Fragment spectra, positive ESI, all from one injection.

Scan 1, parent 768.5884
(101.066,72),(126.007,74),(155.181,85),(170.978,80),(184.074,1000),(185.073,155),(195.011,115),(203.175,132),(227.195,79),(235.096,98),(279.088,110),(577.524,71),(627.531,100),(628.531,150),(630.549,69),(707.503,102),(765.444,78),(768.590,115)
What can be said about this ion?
[M+H]+ of PC O-36:4, C44H82NO7P (rule-based lipid annotation). Elutes at 13.1 min.
Fragment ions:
- 184.074 = C5H15NO4P+
- 235.096 = C13H15O4+
- 627.531 = C41H71O4+
- 628.531 = C40H70NO4+
- 768.590 = precursor

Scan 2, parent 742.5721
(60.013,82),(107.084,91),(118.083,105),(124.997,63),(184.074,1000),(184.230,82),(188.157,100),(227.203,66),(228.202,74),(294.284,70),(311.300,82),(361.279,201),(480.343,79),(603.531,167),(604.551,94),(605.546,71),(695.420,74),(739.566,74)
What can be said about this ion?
ether phosphatidylcholine; PC O-34:3; C42H80NO7P; [M+H]+. Elutes at 12.4 min.
Fragment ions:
- 107.084 = C8H11+
- 184.074 = C5H15NO4P+
- 480.343 = C24H51NO6P+
- 603.531 = C39H71O4+
- 605.546 = C39H73O4+

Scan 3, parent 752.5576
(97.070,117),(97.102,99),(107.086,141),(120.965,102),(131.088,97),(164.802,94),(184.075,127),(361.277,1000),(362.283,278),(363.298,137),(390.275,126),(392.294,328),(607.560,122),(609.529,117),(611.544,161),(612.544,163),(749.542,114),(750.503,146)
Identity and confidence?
The ion is C43H79NO7P+. (p = 0.90). Elutes at 11.3 min.
Fragment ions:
- 97.102 = C7H13+
- 107.086 = C8H11+
- 184.075 = C12H10NO+
- 361.277 = C26H35N+•
- 390.275 = C20H41NO4P+
- 612.544 = C37H75NO3P+

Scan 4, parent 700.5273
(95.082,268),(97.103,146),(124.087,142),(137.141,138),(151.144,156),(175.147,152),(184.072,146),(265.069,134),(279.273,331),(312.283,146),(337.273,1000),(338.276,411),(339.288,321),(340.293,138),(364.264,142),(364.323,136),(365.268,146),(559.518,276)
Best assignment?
The ion is C39H75NO7P+. Class: Glycerophospholipids. (p = 0.97). Elutes at 11.6 min.
Fragment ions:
- 175.147 = C13H19+
- 184.072 = C5H15NO4P+
- 337.273 = C21H37O3+
- 339.288 = C21H39O3+
- 364.264 = C25H34NO+
- 365.268 = C22H37O4+
- 559.518 = C34H72O3P+

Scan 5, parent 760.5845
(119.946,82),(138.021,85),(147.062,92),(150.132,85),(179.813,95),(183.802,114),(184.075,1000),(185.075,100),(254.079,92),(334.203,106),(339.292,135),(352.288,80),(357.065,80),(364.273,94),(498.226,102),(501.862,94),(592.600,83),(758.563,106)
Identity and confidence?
Level 3: PC 34:1 | C42H82NO8P | [M+H]+. Elutes at 12.2 min.
Fragment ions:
- 184.075 = C12H10NO+
- 334.203 = C19H28NO4+
- 339.292 = C24H37N+•
- 592.600 = C39H78NO2+

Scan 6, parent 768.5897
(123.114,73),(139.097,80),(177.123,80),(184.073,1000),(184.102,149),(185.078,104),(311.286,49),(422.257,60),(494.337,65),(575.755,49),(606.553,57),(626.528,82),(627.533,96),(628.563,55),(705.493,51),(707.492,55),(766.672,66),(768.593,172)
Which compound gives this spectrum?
ether phosphatidylcholine; PC O-36:4; C44H82NO7P; [M+H]+. Elutes at 12.1 min.
Fragment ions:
- 184.073 = C5H15NO4P+
- 626.528 = C37H73NO4P+
- 627.533 = C41H71O4+
- 768.593 = precursor

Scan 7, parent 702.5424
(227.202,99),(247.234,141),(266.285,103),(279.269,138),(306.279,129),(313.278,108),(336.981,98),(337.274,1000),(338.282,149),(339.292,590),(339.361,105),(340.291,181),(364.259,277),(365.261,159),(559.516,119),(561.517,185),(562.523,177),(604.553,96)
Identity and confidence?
The ion is C39H77NO7P+. (p = 0.98). Elutes at 12.6 min.
Fragment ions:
- 227.202 = C14H27O2+
- 266.285 = C18H36N+
- 279.269 = C19H35O+
- 306.279 = C20H36NO+
- 313.278 = C22H35N+•
- 337.274 = C21H37O3+
- 339.292 = C24H37N+•
- 339.361 = C23H47O+
- 364.259 = C18H39NO4P+

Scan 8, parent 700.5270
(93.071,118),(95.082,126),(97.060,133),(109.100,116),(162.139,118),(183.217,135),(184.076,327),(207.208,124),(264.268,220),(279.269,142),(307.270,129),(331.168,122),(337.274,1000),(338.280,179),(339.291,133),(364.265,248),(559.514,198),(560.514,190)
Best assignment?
The ion is C39H75NO7P+. (p = 0.98). Elutes at 11.2 min.
Fragment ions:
- 184.076 = C12H10NO+
- 264.268 = C18H34N+
- 279.269 = C19H35O+
- 337.274 = C21H37O3+
- 364.265 = C25H34NO+
- 560.514 = C33H71NO3P+

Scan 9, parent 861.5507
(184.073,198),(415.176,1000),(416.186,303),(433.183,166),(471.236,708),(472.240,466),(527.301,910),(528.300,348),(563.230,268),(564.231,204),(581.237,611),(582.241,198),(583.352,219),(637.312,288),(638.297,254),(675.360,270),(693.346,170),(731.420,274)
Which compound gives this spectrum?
Not annotated. Elutes at 10.3 min.

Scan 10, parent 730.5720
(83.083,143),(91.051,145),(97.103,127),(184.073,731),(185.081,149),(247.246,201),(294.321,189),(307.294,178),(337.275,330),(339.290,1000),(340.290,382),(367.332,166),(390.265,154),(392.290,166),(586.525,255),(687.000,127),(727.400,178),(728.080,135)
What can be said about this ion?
Best ion formula, uncertain: C41H81NO7P+. (p = 0.79). Elutes at 11.6 min.
Fragment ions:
- 184.073 = C5H15NO4P+
- 185.081 = C9H13O4+
- 337.275 = C21H37O3+
- 339.290 = C21H39O3+
- 390.265 = C23H36NO4+
- 392.290 = C20H43NO4P+

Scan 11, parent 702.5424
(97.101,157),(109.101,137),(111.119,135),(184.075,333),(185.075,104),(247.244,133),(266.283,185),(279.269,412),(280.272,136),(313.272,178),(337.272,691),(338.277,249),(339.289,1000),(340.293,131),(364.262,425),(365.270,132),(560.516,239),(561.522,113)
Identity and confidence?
The ion is C39H77NO7P+. (p = 0.99). Elutes at 13.1 min.
Fragment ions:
- 97.101 = C7H13+
- 109.101 = C8H13+
- 184.075 = C12H10NO+
- 266.283 = C18H36N+
- 279.269 = C19H35O+
- 313.272 = C19H37O3+
- 337.272 = C21H37O3+
- 339.289 = C21H39O3+
- 365.270 = C22H37O4+
- 560.516 = C33H71NO3P+

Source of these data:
Study organism: Pseudomonas aeruginosa group
Instrument: maXis
Material: sputum (uncultured)
Study: WinCF pH Experiments
MassIVE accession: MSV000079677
